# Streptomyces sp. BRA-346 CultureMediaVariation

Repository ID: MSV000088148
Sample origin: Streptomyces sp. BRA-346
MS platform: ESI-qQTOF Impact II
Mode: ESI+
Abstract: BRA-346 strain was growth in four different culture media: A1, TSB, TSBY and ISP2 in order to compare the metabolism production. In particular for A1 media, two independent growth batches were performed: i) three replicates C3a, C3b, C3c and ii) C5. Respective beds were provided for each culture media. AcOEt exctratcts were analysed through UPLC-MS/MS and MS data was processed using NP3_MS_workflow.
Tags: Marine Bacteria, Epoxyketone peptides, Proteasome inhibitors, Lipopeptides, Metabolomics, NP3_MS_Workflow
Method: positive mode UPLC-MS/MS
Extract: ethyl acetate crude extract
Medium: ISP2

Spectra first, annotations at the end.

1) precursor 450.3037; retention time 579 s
79.0540, 14% C6H7+; 81.0702, 12% C6H9+; 91.0549, 15% C7H7+; 93.0702, 27% C7H9+; 95.0854, 18% C7H11+; 105.0700, 22% C8H9+; 109.0646, 20% C7H9O+; 121.0651, 22% C8H9O+; 131.0859, 16% C10H11+; 133.0646, 18% C9H9O+; 138.1278, 44% C9H16N+; 432.2886, 100% C29H38NO2+; 433.2923, 19%; 450.3001, 36% precursor
2) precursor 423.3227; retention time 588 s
70.0657, 89% C4H8N+; 71.0695, 5%; 100.0414, 7%; 280.2648, 51% C18H34NO+; 308.2576, 100% C19H34NO2+; 309.2624, 16%; 379.2937, 14% C22H39N2O3+; 423.3179, 6% precursor
3) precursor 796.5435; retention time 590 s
71.0861, 9% C5H11+; 87.0445, 17% C4H7O2+; 89.0599, 100% C4H9O2+; 121.0655, 11% C8H9O+; 131.0697, 5% C6H11O3+; 133.0860, 88% C6H13O3+; 147.0809, 11% C10H11O+; 163.1126, 5% C11H15O+; 165.0920, 13% C10H13O2+; 177.1121, 18% C8H17O4+; 233.1900, 79% C16H25O+; 234.1944, 7%; 277.2159, 61% C18H29O2+; 796.5444, 38% precursor
4) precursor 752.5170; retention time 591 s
71.0855, 8% C5H11+; 87.0444, 15% C4H7O2+; 89.0599, 100% C4H9O2+; 121.0653, 14% C8H9O+; 133.0864, 80% C6H13O3+; 134.0903, 5%; 147.0812, 8% C10H11O+; 165.0916, 13% C10H13O2+; 177.1128, 13% C8H17O4+; 233.1899, 75% C16H25O+; 234.1931, 6%; 277.2167, 59% C18H29O2+; 278.2207, 7%; 752.5155, 69% precursor
5) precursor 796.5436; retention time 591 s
71.0868, 11%; 87.0443, 26% C4H7O2+; 89.0602, 100% C4H9O2+; 113.1336, 8% C8H17+; 121.0643, 20% C8H9O+; 131.0725, 9%; 133.0869, 98% C6H13O3+; 134.0886, 7%; 149.0975, 10%; 165.0926, 7%; 177.1137, 13% C11H15NO+•; 233.1899, 60% C16H25O+; 277.2156, 46% C18H29O2+; 796.5450, 9% precursor

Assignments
1 (450.3037): Ion C29H40NO3+, likely [M+H]+ of C29H39NO3; structure open.
Structure candidates for C29H39NO3 [M+H]+, most likely first: heronamide C, CCCC=CC=CCC1CC=CC=C(C)C=CC=CC(O)C(O)C=C(C)C=CC=CC(=O)N1 (0.24); heronamide B, CCCC=CC=CCC1CC2C=CC(C)=CC3C=CC(O)C(O)C3C(C)=CC=CC2C(=O)N1 (0.07); CCCC=CC=CCC1C=CC=C(C)C=CC=CCC(O)C(O)C=C(C)C=CC=CC(=O)N1 (0.05); not listed (0.64)
2 (423.3227): Ion C24H43N2O4+, likely [M+H]+ of C24H42N2O4; structure open.
Structure candidates for C24H42N2O4 [M+H]+, most likely first: CCCCCCCCCCCCCC(=O)N1CCCC1C(=O)N1CCCC1C(=O)O (in silico) (0.18); not listed (0.82)
3 (796.5435): Ion C40H78NO14+, likely [M+NH4]+ of C40H74O14; structure open.
Structure candidates for C40H74O14 [M+NH4]+, most likely first: Triton X-100.13, CC(C)(C)CC(C)(C)c1ccc(OCCOCCOCCOCCOCCOCCOCCOCCOCCOCCOCCOCCOCCO)cc1 (0.48); CCCCCCCCc1ccc(OCCOCCOCCOCCOCCOCCOCCOCCOCCOCCOCCOCCOCCO)cc1 (0.15); not listed (0.37)
4 (752.5170): Ion C38H74NO13+, likely [M+NH4]+ of C38H70O13; structure open.
Structure candidates for C38H70O13 [M+NH4]+, most likely first: CC(C)(C)CC(C)(C)c1ccc(OCCOCCOCCOCCOCCOCCOCCOCCOCCOCCOCCOCCO)cc1 (0.48); CCCCCCCCc1ccc(OCCOCCOCCOCCOCCOCCOCCOCCOCCOCCOCCOCCO)cc1 (0.12); not listed (0.40)
5 (796.5436): Ion C40H78NO14+, likely [M+NH4]+ of C40H74O14; structure open.
Structure candidates for C40H74O14 [M+NH4]+, most likely first: Triton X-100.13, CC(C)(C)CC(C)(C)c1ccc(OCCOCCOCCOCCOCCOCCOCCOCCOCCOCCOCCOCCOCCO)cc1 (0.48); CCCCCCCCc1ccc(OCCOCCOCCOCCOCCOCCOCCOCCOCCOCCOCCOCCOCCO)cc1 (0.15); not listed (0.37)
